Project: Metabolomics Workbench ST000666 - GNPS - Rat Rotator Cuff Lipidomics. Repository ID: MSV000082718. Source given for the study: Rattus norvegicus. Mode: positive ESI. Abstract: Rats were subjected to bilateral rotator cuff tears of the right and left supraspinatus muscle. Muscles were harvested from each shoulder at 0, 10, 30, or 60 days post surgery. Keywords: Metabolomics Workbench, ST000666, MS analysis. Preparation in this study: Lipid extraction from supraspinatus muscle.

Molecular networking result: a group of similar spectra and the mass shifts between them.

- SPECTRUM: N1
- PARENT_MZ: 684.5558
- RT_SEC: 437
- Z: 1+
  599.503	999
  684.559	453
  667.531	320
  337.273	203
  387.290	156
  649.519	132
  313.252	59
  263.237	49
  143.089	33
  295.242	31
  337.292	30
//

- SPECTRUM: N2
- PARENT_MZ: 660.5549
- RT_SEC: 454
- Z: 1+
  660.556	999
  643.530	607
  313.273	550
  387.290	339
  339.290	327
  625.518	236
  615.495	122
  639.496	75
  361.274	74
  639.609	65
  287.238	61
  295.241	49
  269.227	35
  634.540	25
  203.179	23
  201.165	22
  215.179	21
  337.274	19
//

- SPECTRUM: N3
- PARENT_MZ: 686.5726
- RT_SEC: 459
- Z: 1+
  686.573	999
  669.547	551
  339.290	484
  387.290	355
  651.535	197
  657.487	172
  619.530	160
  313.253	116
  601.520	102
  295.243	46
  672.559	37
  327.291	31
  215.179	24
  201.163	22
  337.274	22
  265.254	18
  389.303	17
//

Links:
N3 - N1: 2.017 (+H2)
N3 - N2: 26.018 (+C2H2)

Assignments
N1: Head-group and chain ions give diacylglycerol: DG 18:2_22:5, C43H70O5, [M+NH4]+.
N3: DG 18:1_22:5, C43H72O5, [M+NH4]+; diacylglycerol by its class-specific fragments.
N2: Peaks explained: 643.530 C41H71O5+, 313.273 C19H37O3+. Level 3: DG 38:5 | C41H70O5 | [M+NH4]+.
